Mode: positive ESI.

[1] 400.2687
400.2689   100 C21H38NO6+ precursor
161.1324   23 C12H17+
197.1536   14 C12H21O2+
60.0810   5 C3H10N+
221.1534   5 C14H21O2+
97.0649   4 C6H9O+
121.1010   4 C9H13+
179.1431   4 C12H19O+
239.1637   3 C14H23O3+
95.0854   3 C7H11+
133.1011   3 C10H13+
144.1022   2 C7H14NO2+
85.0284   2 C4H5O2+
105.0695   2 C8H9+
135.1166   1 C10H15+
93.0698   1 C7H9+
81.0699   1 C6H9+
145.0494   1 C6H9O4+
341.1955   1 C18H29O6+ (C3H9N lost)
119.0854   1 C9H11+
257.1738   1
203.1430   1
185.1326   1
91.0544   1
79.0541   1
92.0794   1
85.0647   1
67.0544   1
115.0753   1
99.0805   1
159.1168   1
-> The ion is C21H38NO6+. RT 680 s.

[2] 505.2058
329.1746   100 C20H25O4+
293.1530   18 C20H21O2+
311.1636   16 C20H23O3+
147.0441   13 C9H7O2+
329.2100   11 C21H29O3+
141.0185   8 C6H5O4+
213.0907   4 C14H13O2+
329.1447   3
347.2213   2
-> Tentative composition C26H33O10+. RT 680 s.

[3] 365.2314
269.1897   100 C19H25O+ (C2H8O4 lost)
365.2320   99 C21H33O5+ precursor
347.2216   53 C21H31O4+ (H2O lost)
329.2108   50 C21H29O3+ (2 H2O lost)
311.1998   35 C21H27O2+ (3 H2O lost)
121.0647   29 C8H9O+
147.1168   15 C11H15+
149.1319   15 C11H17+
299.2003   14 C20H27O2+ (CH6O3 lost)
293.1900   13 C21H25O+ (H8O4 lost)
317.2122   13
287.2002   12 C19H27O2+ (C2H6O3 lost)
185.1325   9 C14H17+
281.1712   9
159.1166   9 C12H15+
251.1786   8 C19H23+
135.0804   7 C9H11O+
171.1170   6 C13H15+
169.1014   6 C13H13+
107.0855   6 C8H11+
241.1577   5
97.0648   5 C6H9O+
335.2209   5 C20H31O4+ (CH2O lost)
225.1644   5
135.1167   5 C10H15+
243.1744   5 C17H23O+
161.1337   5
175.1119   5 C12H15O+
173.1325   5 C13H17+
155.0852   5 C12H11+
145.1015   4 C11H13+
123.0804   4 C8H11O+
275.1785   4 C21H23+ (H10O5 lost)
301.2151   4 C20H29O2+ (CH2O2 + H2O lost)
283.2025   4
165.1275   4
-> The ion is C21H33O5+. RT 680 s.

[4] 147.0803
147.0805   100 C10H11O+ precursor
129.0698   52 C10H9+ (H2O lost)
124.0150   46
119.0855   44 C9H11+ (CO lost)
105.0699   40 C8H9+ (C2H2O lost)
91.0542   33 C7H7+ (C3H4O lost)
123.9645   18
142.0255   7
81.0699   5 C6H9+ (C4H2O lost)
79.0543   4 C6H7+ (C4H4O lost)
119.0493   3 C8H7O+ (C2H4 lost)
128.9507   3
97.0074   3
128.0622   3
117.0698   2 C9H9+ (CH2O lost)
55.0545   2 C4H7+ (C6H4O lost)
64.9275   2
67.0544   2
93.0698   2
105.9535   2
65.0386   1
82.9148   1
69.0335   1
117.9097   1
-> The ion is C10H11O+. RT 681 s.

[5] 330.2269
330.2267   100 C17H32NO5+ precursor
127.1116   41 C8H15O+
109.1011   31 C8H13+
60.0810   9 C3H10N+
271.1535   8 C14H23O5+ (C3H9N lost)
85.0283   7 C4H5O2+
67.0543   5 C5H7+
145.0495   2 C6H9O4+
144.1018   2 C7H14NO2+
169.1220   2
253.1438   1
187.1325   1
151.1115   1
133.1009   1
-> Likely formula C17H31NO5 ([M+H]+, ion C17H32NO5+). RT 681 s.

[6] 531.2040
199.0212   100 C6H8NaO6+
531.2026   97 C22H36NaO13+ precursor
375.0528   71 C12H16NaO12+
355.1731   58 C16H28NaO7+
217.0317   25 C6H10NaO7+
357.0423   14 C12H14NaO11+
181.0111   14 C6H6NaO5+
163.0000   12 C6H4NaO4+
119.0103   11 C5H4NaO2+
137.0210   7 C5H6NaO3+
283.0421   6 C10H12NaO8+
59.0224   6
393.0643   4 C12H18NaO13+
107.0103   3
92.0794   2
-> Likely formula C22H36O13 ([M+Na]+, ion C22H36NaO13+). RT 682 s.

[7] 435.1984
217.0317   100 C6H10NaO7+
199.0211   38 C6H8NaO6+
435.1978   37 C21H32NaO8+ precursor
259.1668   14 C15H24NaO2+
259.0959   12
145.1011   11 C11H13+
149.0595   9 C9H9O2+
259.1306   8 C14H20NaO3+
159.1168   7 C12H15+
105.0700   5 C8H9+
201.1634   5 C15H21+
107.0854   5 C8H11+
81.0699   4 C6H9+
131.0851   4 C10H11+
93.0696   4
121.1010   4
161.1325   4
181.0107   4
133.1010   4
119.0855   4
95.0855   3
147.1169   2
163.0000   2
121.0647   2
-> Likely formula C21H32O8 ([M+Na]+, ion C21H32NaO8+). RT 682 s.

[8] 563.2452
387.2137   100 C21H32NaO5+
563.2458   39 C27H40NaO11+ precursor
199.0213   34 C6H8NaO6+
217.0314   4 C6H10NaO7+
163.0004   4 C6H4NaO4+
405.2263   3
-> Likely formula C27H40O11 ([M+Na]+, ion C27H40NaO11+). RT 683 s.
Structure candidates for C27H40O11 [M+Na]+, most likely first: Tetrahydroaldosterone-3-glucuronide, CC12CCC(OC3OC(C(=O)O)C(O)C(O)C3O)CC1CCC1C2C2CC3(C(O)O2)C(C(=O)CO)CCC13, p=16%; CC12CCC(O)CC1CCC1C2C(=O)CC2(C)C1CCC2(O)C(=O)COC1OC(C(=O)O)C(O)C(O)C1O, p=12%; none of these, p=72%

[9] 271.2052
271.2055   100 C19H27O+ precursor
253.1948   51 C19H25+ (H2O lost)
161.0962   14 C11H13O+
177.1273   7 C12H17O+ (C7H10 lost)
175.1119   5 C12H15O+ (C7H12 lost)
163.1115   5 C11H15O+
130.0498   4
123.0802   4 C8H11O+
95.0855   4 C7H11+
189.1272   4 C13H17O+ (C6H10 lost)
171.1169   3 C13H15+
145.1011   3 C11H13+
159.1175   3 C12H15+
81.0700   3 C6H9+
109.1010   3 C8H13+
147.1168   3 C11H15+
157.1010   3 C12H13+
83.0855   2 C6H11+
149.1326   2
147.0772   2
121.1012   2
133.1013   2
143.0856   2
211.1488   2
107.0854   1
93.0701   1
105.0699   1
161.1327   1
125.0959   1
197.1322   1
129.0659   1
79.0543   1
243.2099   1
131.0856   1
253.2224   1
149.0963   1
-> The ion is C19H27O+. RT 683 s.

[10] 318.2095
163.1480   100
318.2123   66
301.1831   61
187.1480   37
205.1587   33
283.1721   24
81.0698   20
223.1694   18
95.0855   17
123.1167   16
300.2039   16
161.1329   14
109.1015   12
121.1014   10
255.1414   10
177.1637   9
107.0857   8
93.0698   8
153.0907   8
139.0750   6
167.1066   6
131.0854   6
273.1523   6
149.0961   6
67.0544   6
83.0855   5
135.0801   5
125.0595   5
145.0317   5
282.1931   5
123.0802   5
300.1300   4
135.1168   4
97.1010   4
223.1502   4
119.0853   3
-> No annotation. RT 684 s.

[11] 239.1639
113.0960   100 C7H13O+
221.1529   87 C14H21O2+ (H2O lost)
85.1011   61 C6H13+
239.1640   49 C14H23O3+ precursor
193.1589   31 C13H21O+ (CH2O2 lost)
109.1012   30 C8H13+
99.0805   28 C6H11O+
95.0855   25 C7H11+
165.0910   23 C10H13O2+ (C4H10O lost)
179.0703   21
81.0699   21 C6H9+
125.0959   21 C8H13O+
203.1430   21 C14H19O+ (2 H2O lost)
175.1480   20 C13H19+ (CH2O2 + H2O lost)
69.0700   20 C5H9+
57.0702   19 C4H9+
83.0490   17 C5H7O+
193.1344   15
97.0648   14 C6H9O+
71.0854   14 C5H11+
119.0856   14 C9H11+
123.0809   13 C8H11O+
161.1328   13 C12H17+ (C2H6O3 lost)
91.0539   13 C7H7+
107.0495   13 C7H7O+
221.0809   12
137.0959   12 C9H13O+
109.0654   11 C7H9O+
83.0855   10 C6H11+
203.0704   10
121.1008   10 C9H13+
170.1890   10
105.0699   9 C8H9+
90.9094   8
65.9561   8
79.0538   8 C6H7+
-> The ion is C14H23O3+. RT 684 s.

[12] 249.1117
207.1014   100 C12H15O3+ (C2H2O lost)
249.1105   62 C14H17O4+ precursor
85.0283   41 C4H5O2+
153.0546   36 C8H9O3+ (C6H8O lost)
189.0908   29 C12H13O2+ (C2H4O2 lost)
203.1064   22 C13H15O2+ (CH2O2 lost)
165.0544   15 C9H9O3+ (C5H8O lost)
55.0545   14 C4H7+
231.1018   13 C14H15O3+ (H2O lost)
161.0950   11 C11H13O+ (C3H4O3 lost)
221.1174   10 C13H17O3+ (CO lost)
147.0804   10 C10H11O+
149.0958   8 C10H13O+
165.0914   6 C10H13O2+ (C4H4O2 lost)
137.0575   6
193.0495   5 C10H9O4+ (C4H8 lost)
189.1633   5
231.1377   5
119.0852   4 C9H11+
81.0701   4
121.1012   4
107.0855   4
231.1732   4
55.0182   3
101.0233   3
185.0957   3
185.1333   3
133.1008   3
147.1166   3
211.0585   3
203.1794   3
175.1118   3
213.1273   3
213.0913   3
139.0381   2
213.1629   2
-> The ion is C14H17O4+. RT 686 s.

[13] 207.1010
153.0547   100 C8H9O3+ (C4H6 lost)
55.0545   82 C4H7+
207.1006   74 C12H15O3+ precursor
165.0545   56 C9H9O3+ (C3H6 lost)
189.0911   55 C12H13O2+ (H2O lost)
147.1169   31
189.1273   26
189.1635   23
133.1011   16 C10H13+ (C2H2O3 lost)
161.1327   16
161.0963   16 C11H13O+ (CH2O2 lost)
147.0804   15 C10H11O+ (C2H4O2 lost)
119.0857   12 C9H11+ (C3H4O3 lost)
81.0699   11 C6H9+
93.0698   10 C7H9+
105.0699   10 C8H9+
135.0440   10 C8H7O2+ (C4H8O lost)
95.0854   9 C7H11+
107.0857   8 C8H11+
121.1008   7 C9H13+ (C3H2O3 lost)
189.0547   7
123.0801   6 C8H11O+ (C4H4O2 lost)
83.0494   6 C5H7O+
161.0592   6 C10H9O2+ (C2H6O lost)
171.1171   6
179.0708   6 C10H11O3+ (C2H4 lost)
171.0792   6
109.1012   5 C8H13+ (C4H2O3 lost)
91.0545   5 C7H7+
139.0386   5 C7H7O3+ (C5H8 lost)
109.0647   5 C7H9O+ (C5H6O2 lost)
133.0644   4 C9H9O+ (C3H6O2 lost)
79.0543   4 C6H7+
95.0497   4 C6H7O+
129.0705   4
143.0856   4
-> The ion is C12H15O3+. RT 686 s.

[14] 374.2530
374.2533   100 C19H36NO6+ precursor
231.1588   36 C12H23O4+
85.0283   21 C4H5O2+
60.0810   10 C3H10N+
315.1798   9 C16H27O6+ (C3H9N lost)
269.1747   6 C15H25O4+
167.1429   6 C11H19O+
297.1696   6 C16H25O5+ (C3H11NO lost)
149.1324   6 C11H17+
213.1487   2 C12H21O3+
144.1019   2 C7H14NO2+
159.1172   1
177.1275   1
195.1377   1
81.0698   1
-> acylcarnitine; CAR 12:1;O2; C19H35NO6; [M+H]+. RT 686 s.

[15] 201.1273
201.1272   100 C14H17O+ precursor
145.1010   13 C11H13+ (C3H4O lost)
183.1166   11 C14H15+ (H2O lost)
159.1165   8 C12H15+ (C2H2O lost)
131.0856   5 C10H11+ (C4H6O lost)
159.0803   5 C11H11O+ (C3H6 lost)
173.1322   4 C13H17+ (CO lost)
119.0852   3 C9H11+ (C5H6O lost)
107.0854   3 C8H11+ (C6H6O lost)
155.0856   3 C12H11+ (C2H6O lost)
81.0699   3 C6H9+
105.0696   3 C8H9+ (C6H8O lost)
95.0856   2 C7H11+
157.1010   2 C12H13+ (C2H4O lost)
141.0697   2 C11H9+ (C3H8O lost)
117.0695   2 C9H9+ (C5H8O lost)
173.0961   2 C12H13O+ (C2H4 lost)
145.0650   2 C10H9O+ (C4H8 lost)
143.0854   2 C11H11+ (C3H6O lost)
109.1010   2 C8H13+ (C6H4O lost)
93.0697   2 C7H9+
123.0557   2
121.1008   1 C9H13+ (C5H4O lost)
155.9753   1
165.0914   1
133.1011   1 C10H13+ (C4H4O lost)
127.1096   1
195.1853   1
101.0226   1
81.8696   1
96.0882   1
74.0966   1
53.0248   1
-> The ion is C14H17O+. RT 687 s.

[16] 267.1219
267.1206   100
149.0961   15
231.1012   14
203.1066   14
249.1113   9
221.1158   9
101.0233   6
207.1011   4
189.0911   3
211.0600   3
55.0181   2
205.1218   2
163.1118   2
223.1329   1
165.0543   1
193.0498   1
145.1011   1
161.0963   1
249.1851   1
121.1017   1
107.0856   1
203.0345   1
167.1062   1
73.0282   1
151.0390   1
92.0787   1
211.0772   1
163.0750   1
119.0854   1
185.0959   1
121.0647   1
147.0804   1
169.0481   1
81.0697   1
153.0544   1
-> No annotation. RT 688 s.

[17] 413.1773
237.1458   100 C12H22NaO3+
413.1768   18 C18H30NaO9+ precursor
217.0316   14 C6H10NaO7+
219.1741   12 C15H23O+
199.0208   7 C6H8NaO6+
237.1844   2
219.1362   2
-> Likely formula C18H30O9 ([M+Na]+, ion C18H30NaO9+). RT 689 s.

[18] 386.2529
386.2531   100 C20H36NO6+ precursor
85.0284   17 C4H5O2+
161.1324   11 C12H17+
179.1429   10 C12H19O+
60.0810   8 C3H10N+
281.1745   5 C16H25O4+
207.1382   4 C13H19O2+
327.1804   3 C17H27O6+ (C3H9N lost)
309.1700   3 C17H25O5+ (C3H11NO lost)
95.0853   3 C7H11+
81.0697   3 C6H9+
137.1326   2 C10H17+
189.1272   2 C13H17O+
144.1015   2 C7H14NO2+
147.1164   2 C11H15+
171.1168   2 C13H15+
119.0856   1 C9H11+
210.1537   1
157.0493   1 C7H9O4+
151.0497   1
105.0700   1 C8H9+
133.1008   1 C10H13+
243.1593   1 C13H23O4+
121.1017   1 C9H13+
209.1517   1
97.0645   1 C6H9O+
109.0641   1 C7H9O+
69.0697   1
107.0849   1
190.9357   1
113.0963   1
67.0545   1
-> Fragments are those of a acylcarnitine. Mass fits CAR 13:2;O2, C20H35NO6, as [M+H]+. RT 690 s.

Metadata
Organism: Homo sapiens
Preparation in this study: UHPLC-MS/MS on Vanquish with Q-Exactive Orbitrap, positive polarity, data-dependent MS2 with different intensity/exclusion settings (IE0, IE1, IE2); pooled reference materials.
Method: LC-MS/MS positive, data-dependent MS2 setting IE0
Treatment: smokers
Material: urine
Project: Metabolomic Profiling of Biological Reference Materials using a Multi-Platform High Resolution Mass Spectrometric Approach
